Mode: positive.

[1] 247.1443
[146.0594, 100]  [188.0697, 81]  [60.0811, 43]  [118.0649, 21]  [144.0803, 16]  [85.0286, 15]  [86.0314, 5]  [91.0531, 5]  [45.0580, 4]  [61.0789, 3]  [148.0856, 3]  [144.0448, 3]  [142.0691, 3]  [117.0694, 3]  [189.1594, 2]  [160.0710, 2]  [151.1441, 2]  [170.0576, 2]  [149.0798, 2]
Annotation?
Neutral formula C14H18N2O2 ([M+H]+); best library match Hypaphorine, SMILES [N+](C)(C)(C)C(Cc1c[nH]c2ccccc12)C(=O)[O-]. Retention 412 s.
Assigned peaks: m/z 188.0697 C11H10NO2+ (loss of C3H9N) | m/z 146.0594 C9H8NO+ (loss of C5H11NO) | m/z 144.0803 C10H10N+ (loss of C4H9NO2) | m/z 118.0649 C8H8N+ (loss of C6H11NO2) | m/z 60.0811 C3H10N+ protonated trimethylamine

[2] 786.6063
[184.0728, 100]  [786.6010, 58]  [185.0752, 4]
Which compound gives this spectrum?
Composition C44H85NO8P+; not identified further. Confidence 0.96. Retention 414 s.
Assigned peaks: m/z 786.6010 C44H85NO8P+ (precursor) | m/z 184.0728 C5H15NO4P+

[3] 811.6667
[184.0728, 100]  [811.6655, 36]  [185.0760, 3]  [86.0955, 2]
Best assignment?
SM 42:3;O2, C47H91N2O6P, [M+H]+; sphingomyelin by its class-specific fragments. Retention 436 s.
Assigned peaks: m/z 811.6655 C47H92N2O6P+ (precursor) | m/z 184.0728 C5H15NO4P+

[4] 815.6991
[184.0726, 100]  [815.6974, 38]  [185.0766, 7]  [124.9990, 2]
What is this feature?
sphingomyelin; SM 42:1;O2; C47H95N2O6P; [M+H]+. Retention 443 s.
Assigned peaks: m/z 815.6974 C47H96N2O6P+ (precursor) | m/z 184.0726 C5H15NO4P+

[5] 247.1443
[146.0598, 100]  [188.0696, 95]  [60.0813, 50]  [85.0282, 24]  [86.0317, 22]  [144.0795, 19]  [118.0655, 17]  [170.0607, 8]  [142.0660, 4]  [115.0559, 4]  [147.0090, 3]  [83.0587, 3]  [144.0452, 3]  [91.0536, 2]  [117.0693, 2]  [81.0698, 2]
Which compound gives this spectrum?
Hypaphorine, C14H18N2O2, [M+H]+, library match (level 2). SMILES C[N+](C)(C)C(Cc1c[nH]c2ccccc12)C(=O)[O-]. Retention 445 s.
Assigned peaks: m/z 188.0696 C11H10NO2+ (loss of C3H9N) | m/z 170.0607 C11H8NO+ (loss of C3H11NO) | m/z 146.0598 C9H8NO+ (loss of C5H11NO) | m/z 144.0452 C9H6NO+ (loss of C5H13NO) | m/z 142.0660 C10H8N+ (loss of C4H11NO2) | m/z 118.0655 C8H8N+ (loss of C6H11NO2) | m/z 117.0693 C9H9+ (loss of C5H10N2O2) | m/z 60.0813 C3H10N+ protonated trimethylamine

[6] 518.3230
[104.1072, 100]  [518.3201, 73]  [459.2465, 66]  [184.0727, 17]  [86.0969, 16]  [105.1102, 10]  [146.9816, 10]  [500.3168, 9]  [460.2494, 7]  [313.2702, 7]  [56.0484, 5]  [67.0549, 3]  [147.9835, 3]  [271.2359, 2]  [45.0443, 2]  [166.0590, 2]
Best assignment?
LPC 16:0, C24H50NO7P, [M+Na]+ (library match). Retention 492 s.
Assigned peaks: m/z 518.3201 C24H50NNaO7P+ (precursor) | m/z 459.2465 C21H41NaO7P+ (loss of C3H9N) | m/z 146.9816 C2H5NaO4P+ | m/z 104.1072 C5H14NO+ | m/z 86.0969 C5H12N+

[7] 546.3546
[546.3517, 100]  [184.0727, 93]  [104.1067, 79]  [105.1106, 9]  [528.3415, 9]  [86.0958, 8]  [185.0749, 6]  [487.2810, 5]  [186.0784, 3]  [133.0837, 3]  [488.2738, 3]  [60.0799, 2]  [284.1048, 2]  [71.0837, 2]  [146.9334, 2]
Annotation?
Ion C28H53NO7P+, likely [M+H]+ of C28H52NO7P; structure open. Confidence 0.96. Retention 509 s.
Assigned peaks: m/z 546.3517 C28H53NO7P+ (precursor) | m/z 528.3415 C28H51NO6P+ (loss of H2O) | m/z 487.2810 C25H44O7P+ (loss of C3H9N) | m/z 184.0727 C5H15NO4P+ | m/z 104.1067 C5H14NO+ | m/z 86.0958 C5H12N+

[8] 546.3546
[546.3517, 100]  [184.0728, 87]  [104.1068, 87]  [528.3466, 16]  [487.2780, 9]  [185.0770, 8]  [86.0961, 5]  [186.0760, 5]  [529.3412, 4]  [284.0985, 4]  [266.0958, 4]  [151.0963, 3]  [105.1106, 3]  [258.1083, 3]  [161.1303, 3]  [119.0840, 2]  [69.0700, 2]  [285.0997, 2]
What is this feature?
Ion C28H53NO7P+, likely [M+H]+ of C28H52NO7P; structure open. Confidence 0.95. Retention 546 s.
Assigned peaks: m/z 546.3517 C28H53NO7P+ (precursor) | m/z 528.3466 C28H51NO6P+ (loss of H2O) | m/z 184.0728 C5H15NO4P+ | m/z 104.1068 C5H14NO+ | m/z 86.0961 C5H12N+

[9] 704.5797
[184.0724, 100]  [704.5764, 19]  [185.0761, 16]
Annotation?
No confident match or formula. Retention 553 s.

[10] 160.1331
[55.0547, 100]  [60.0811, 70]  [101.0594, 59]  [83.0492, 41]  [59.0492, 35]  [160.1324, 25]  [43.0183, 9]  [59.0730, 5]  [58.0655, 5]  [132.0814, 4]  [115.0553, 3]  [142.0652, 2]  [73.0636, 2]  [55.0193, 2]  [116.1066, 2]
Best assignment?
Composition C8H18NO2+; not identified further. Confidence 1.00. Retention 555 s.
Assigned peaks: m/z 160.1324 C8H18NO2+ (precursor) | m/z 101.0594 C5H9O2+ (loss of C3H9N) | m/z 83.0492 C5H7O+ (loss of C3H11NO) | m/z 60.0811 C3H10N+ (loss of C5H8O2) | m/z 59.0492 C3H7O+ (loss of C5H11NO) | m/z 58.0655 C3H8N+ (loss of C5H10O2) | m/z 55.0547 C4H7+ (loss of C4H11NO2) | m/z 43.0183 C2H3O+ (loss of C6H15NO)

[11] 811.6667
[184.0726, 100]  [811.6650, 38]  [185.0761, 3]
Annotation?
[M+H]+ of SM 42:3;O2, C47H91N2O6P. Confidence 0.94. Retention 557 s.
Assigned peaks: m/z 811.6650 C47H92N2O6P+ (precursor) | m/z 184.0726 C5H15NO4P+

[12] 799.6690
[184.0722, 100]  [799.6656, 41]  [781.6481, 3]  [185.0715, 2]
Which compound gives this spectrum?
Lipid: SM 41:2;O2 (C46H91N2O6P, [M+H]+). Retention 567 s.
Assigned peaks: m/z 799.6656 C46H92N2O6P+ (precursor) | m/z 184.0722 C5H15NO4P+

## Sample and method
Source: Homo sapiens
Acquired on: 6545 Q-TOF LC/MS
This injection: dose: 15 uL injection
Title: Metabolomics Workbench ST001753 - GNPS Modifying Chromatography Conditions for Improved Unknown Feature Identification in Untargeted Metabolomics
